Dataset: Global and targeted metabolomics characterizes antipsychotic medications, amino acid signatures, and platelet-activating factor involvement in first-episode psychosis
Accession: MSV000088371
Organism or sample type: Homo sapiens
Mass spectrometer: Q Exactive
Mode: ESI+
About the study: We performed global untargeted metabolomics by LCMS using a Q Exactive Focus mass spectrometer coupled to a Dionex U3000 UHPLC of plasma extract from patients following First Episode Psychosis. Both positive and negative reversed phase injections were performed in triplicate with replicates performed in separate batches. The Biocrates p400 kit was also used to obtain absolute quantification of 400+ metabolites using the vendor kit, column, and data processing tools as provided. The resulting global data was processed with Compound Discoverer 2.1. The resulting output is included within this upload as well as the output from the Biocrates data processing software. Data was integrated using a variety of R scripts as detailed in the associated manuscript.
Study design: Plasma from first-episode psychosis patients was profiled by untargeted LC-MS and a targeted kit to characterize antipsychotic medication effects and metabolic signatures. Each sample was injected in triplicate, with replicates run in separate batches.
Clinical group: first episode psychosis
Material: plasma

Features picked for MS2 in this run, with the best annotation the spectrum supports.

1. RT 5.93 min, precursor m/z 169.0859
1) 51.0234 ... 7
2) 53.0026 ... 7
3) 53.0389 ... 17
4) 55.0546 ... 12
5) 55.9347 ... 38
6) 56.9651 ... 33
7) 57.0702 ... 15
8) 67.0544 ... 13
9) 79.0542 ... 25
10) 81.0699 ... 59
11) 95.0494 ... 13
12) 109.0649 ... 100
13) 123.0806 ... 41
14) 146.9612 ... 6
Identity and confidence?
Ion C9H13O3+, likely [M+H]+ of C9H12O3; structure open.
Peaks: 51.0234 C4H3+; 53.0026 C3HO+; 53.0389 C4H5+; 55.0546 C4H7+; 57.0702 C4H9+; 67.0544 C5H7+; 79.0542 C6H7+ loss of C3H6O3; 81.0699 C6H9+ loss of C3H4O3; 95.0494 C6H7O+ loss of C3H6O2; 109.0649 C7H9O+ loss of C2H4O2; 123.0806 C8H11O+ loss of CH2O2

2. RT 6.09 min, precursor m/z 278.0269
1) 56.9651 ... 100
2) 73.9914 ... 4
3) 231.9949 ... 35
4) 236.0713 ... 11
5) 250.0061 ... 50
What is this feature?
Unknown.

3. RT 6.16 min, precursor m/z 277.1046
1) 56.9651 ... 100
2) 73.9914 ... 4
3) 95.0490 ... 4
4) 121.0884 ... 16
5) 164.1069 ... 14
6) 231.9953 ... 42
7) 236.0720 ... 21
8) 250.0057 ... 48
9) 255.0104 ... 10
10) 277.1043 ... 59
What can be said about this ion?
No confident match or formula.

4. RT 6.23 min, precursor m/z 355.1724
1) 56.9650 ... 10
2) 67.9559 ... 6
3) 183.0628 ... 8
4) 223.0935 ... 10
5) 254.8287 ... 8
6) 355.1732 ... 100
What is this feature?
Unknown.

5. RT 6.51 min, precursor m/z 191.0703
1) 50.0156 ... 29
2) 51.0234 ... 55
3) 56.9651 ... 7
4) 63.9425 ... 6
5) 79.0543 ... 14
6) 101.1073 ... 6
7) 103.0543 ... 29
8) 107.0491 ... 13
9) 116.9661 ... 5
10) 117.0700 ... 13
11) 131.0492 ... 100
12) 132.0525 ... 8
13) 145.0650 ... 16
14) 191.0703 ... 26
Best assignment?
Composition C11H11O3+; not identified further.
Peaks: 50.0156 C4H2+•; 51.0234 C4H3+; 79.0543 C6H7+; 103.0543 C8H7+ loss of C3H4O3; 107.0491 C7H7O+ loss of C4H4O2; 117.0700 C9H9+ loss of C2H2O3; 131.0492 C9H7O+ loss of C2H4O2; 145.0650 C10H9O+ loss of CH2O2; 191.0703 precursor

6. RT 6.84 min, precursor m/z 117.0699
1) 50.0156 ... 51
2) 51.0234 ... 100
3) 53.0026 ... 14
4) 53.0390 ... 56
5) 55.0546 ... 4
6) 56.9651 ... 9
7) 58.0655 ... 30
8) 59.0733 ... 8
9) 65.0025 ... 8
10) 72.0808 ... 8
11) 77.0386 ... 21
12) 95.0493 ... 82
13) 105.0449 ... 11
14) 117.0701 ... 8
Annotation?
Composition C9H9+; not identified further.
Peaks: 50.0156 C4H2+•; 51.0234 C4H3+ loss of C5H6; 53.0390 C4H5+ loss of C5H4; 77.0386 C6H5+ loss of C3H4; 117.0701 precursor

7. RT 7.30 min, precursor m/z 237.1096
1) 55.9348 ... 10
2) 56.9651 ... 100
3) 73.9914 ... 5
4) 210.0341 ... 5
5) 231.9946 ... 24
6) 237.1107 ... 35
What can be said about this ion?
No annotation.

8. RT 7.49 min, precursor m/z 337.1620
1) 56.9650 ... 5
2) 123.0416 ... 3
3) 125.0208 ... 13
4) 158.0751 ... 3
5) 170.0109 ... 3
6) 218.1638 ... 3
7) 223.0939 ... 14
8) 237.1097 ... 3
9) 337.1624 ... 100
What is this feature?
Ion C16H26NaO6+, likely [M+Na]+ of C16H26O6; structure open.
Peaks: 123.0416 C5H8NaO2+; 125.0208 C4H6NaO3+; 223.0939 C10H16NaO4+; 237.1097 C11H18NaO4+; 337.1624 precursor

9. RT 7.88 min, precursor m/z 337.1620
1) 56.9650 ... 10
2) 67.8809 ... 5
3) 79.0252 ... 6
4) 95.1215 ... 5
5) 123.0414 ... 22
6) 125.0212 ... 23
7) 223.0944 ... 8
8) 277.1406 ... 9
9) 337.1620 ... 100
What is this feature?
Ion C16H26NaO6+, likely [M+Na]+ of C16H26O6; structure open.
Peaks: 123.0414 C5H8NaO2+; 125.0212 C4H6NaO3+; 223.0944 C10H16NaO4+; 277.1406 C14H22NaO4+ loss of C2H4O2; 337.1620 precursor

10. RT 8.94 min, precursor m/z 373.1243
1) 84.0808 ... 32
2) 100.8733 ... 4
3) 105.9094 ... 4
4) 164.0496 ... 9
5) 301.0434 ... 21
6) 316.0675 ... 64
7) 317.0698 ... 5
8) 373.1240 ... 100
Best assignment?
Ion C19H22ClN4S+, likely [M+H]+ of C19H21ClN4S; structure open. Likely class: Diazinanes.
Peaks: 84.0808 C5H10N+; 301.0434 C15H12ClN3S+•; 316.0675 C16H15ClN3S+ loss of C3H7N; 373.1240 precursor

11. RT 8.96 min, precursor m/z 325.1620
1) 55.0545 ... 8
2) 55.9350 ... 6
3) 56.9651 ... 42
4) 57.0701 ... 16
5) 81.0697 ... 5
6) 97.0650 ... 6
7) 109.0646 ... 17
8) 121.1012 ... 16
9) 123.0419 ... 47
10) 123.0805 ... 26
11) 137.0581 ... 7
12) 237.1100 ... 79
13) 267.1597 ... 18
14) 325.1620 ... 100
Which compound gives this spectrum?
Ion C15H26NaO6+, likely [M+Na]+ of C15H26O6; structure open.
Peaks: 55.0545 C4H7+; 57.0701 C4H9+; 81.0697 C6H9+; 97.0650 C6H9O+; 109.0646 C7H9O+; 121.1012 C9H13+; 123.0419 C5H8NaO2+; 123.0805 C8H11O+; 137.0581 C6H10NaO2+; 237.1100 C11H18NaO4+ loss of C4H8O2; 267.1597 C15H23O4+ loss of H3NaO2; 325.1620 precursor

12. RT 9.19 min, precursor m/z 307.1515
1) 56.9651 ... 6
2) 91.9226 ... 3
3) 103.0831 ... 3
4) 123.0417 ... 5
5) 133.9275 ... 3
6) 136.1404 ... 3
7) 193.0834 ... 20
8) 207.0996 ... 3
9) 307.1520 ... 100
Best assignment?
Ion C15H24NaO5+, likely [M+Na]+ of C15H24O5; structure open.
Peaks: 123.0417 C5H8NaO2+; 193.0834 C9H14NaO3+; 207.0996 C10H16NaO3+; 307.1520 precursor

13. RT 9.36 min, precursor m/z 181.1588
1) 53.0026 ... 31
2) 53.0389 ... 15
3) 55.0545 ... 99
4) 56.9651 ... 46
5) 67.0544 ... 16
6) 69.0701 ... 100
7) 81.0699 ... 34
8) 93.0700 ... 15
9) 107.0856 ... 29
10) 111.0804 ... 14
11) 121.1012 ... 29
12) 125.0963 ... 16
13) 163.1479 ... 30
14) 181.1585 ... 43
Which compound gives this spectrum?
Composition C12H21O+; not identified further.
Peaks: 53.0026 C3HO+; 53.0389 C4H5+; 55.0545 C4H7+; 67.0544 C5H7+; 69.0701 C5H9+; 81.0699 C6H9+; 93.0700 C7H9+ loss of C5H12O; 107.0856 C8H11+ loss of C4H10O; 111.0804 C7H11O+ loss of C5H10; 121.1012 C9H13+ loss of C3H8O; 125.0963 C8H13O+ loss of C4H8; 163.1479 C12H19+ loss of H2O; 181.1585 precursor

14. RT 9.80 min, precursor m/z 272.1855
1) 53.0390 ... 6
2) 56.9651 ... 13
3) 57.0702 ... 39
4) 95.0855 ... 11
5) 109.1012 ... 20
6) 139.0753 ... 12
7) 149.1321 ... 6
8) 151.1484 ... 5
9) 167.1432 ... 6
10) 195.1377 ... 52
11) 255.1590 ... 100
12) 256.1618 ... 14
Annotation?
Composition C14H26NO4+; not identified further.
Peaks: 53.0390 C4H5+; 57.0702 C4H9+; 95.0855 C7H11+; 109.1012 C8H13+; 139.0753 C8H11O2+; 149.1321 C11H17+; 151.1484 C11H19+; 167.1432 C11H19O+; 195.1377 C12H19O2+ loss of C2H7NO2; 255.1590 C14H23O4+ loss of NH3

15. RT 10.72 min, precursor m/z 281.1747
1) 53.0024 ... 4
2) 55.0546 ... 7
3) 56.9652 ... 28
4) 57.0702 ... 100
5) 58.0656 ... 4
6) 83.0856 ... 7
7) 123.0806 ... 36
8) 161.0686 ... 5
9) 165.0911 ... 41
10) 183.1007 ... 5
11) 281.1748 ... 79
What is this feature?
Composition C16H25O4+; not identified further.
Peaks: 53.0024 C3HO+; 55.0546 C4H7+; 57.0702 C4H9+; 83.0856 C6H11+; 123.0806 C8H11O+; 165.0911 C10H13O2+; 183.1007 C10H15O3+ loss of C6H10O; 281.1748 precursor

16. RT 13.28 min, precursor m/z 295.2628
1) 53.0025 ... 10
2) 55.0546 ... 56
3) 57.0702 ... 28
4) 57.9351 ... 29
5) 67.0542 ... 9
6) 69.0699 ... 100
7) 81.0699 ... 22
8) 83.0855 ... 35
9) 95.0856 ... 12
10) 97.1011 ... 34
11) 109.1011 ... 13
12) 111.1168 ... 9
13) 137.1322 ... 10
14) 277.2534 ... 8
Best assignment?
Composition C19H35O2+; not identified further.
Peaks: 53.0025 C3HO+; 55.0546 C4H7+; 57.0702 C4H9+; 67.0542 C5H7+; 69.0699 C5H9+; 81.0699 C6H9+; 83.0855 C6H11+; 95.0856 C7H11+; 97.1011 C7H13+; 109.1011 C8H13+; 111.1168 C8H15+; 137.1322 C10H17+; 277.2534 C19H33O+ loss of H2O

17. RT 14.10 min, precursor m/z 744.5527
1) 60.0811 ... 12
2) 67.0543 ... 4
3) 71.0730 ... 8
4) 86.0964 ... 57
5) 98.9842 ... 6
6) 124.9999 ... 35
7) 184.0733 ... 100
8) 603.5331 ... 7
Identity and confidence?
Composition C41H79NO8P+; not identified further.
Peaks: 60.0811 C3H10N+; 67.0543 C5H7+; 86.0964 C5H12N+; 98.9842 H4O4P+; 124.9999 C2H6O4P+; 184.0733 C5H15NO4P+; 603.5331 C39H71O4+

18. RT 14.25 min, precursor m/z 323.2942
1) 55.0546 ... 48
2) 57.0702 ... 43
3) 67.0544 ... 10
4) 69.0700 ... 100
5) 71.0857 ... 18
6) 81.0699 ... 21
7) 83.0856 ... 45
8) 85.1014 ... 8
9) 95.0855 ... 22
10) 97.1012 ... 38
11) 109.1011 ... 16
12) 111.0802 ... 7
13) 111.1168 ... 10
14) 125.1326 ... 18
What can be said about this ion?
Composition C21H39O2+; not identified further.
Peaks: 55.0546 C4H7+; 57.0702 C4H9+; 67.0544 C5H7+; 69.0700 C5H9+; 71.0857 C5H11+; 81.0699 C6H9+; 83.0856 C6H11+; 85.1014 C6H13+; 95.0855 C7H11+; 97.1012 C7H13+; 109.1011 C8H13+; 111.0802 C7H11O+; 111.1168 C8H15+; 125.1326 C9H17+

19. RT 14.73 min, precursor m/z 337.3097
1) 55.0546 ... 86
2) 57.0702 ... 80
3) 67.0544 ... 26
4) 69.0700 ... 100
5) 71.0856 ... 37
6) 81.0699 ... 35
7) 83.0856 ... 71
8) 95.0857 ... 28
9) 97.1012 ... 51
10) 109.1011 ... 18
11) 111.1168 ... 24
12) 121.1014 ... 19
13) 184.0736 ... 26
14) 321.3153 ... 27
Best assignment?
Composition C22H41O2+; not identified further.
Peaks: 55.0546 C4H7+; 57.0702 C4H9+; 67.0544 C5H7+; 69.0700 C5H9+; 71.0856 C5H11+; 81.0699 C6H9+; 83.0856 C6H11+; 95.0857 C7H11+; 97.1012 C7H13+; 109.1011 C8H13+; 111.1168 C8H15+; 121.1014 C9H13+

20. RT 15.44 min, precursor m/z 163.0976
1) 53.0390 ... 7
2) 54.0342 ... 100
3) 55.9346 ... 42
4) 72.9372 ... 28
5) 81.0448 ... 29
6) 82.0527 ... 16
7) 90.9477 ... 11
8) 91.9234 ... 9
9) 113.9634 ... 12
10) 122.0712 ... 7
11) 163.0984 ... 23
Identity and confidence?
Composition C8H11N4+; not identified further.
Peaks: 53.0390 C4H5+; 54.0342 C3H4N+; 81.0448 C4H5N2+ loss of C4H6N2; 122.0712 C6H8N3+ loss of C2H3N; 163.0984 precursor
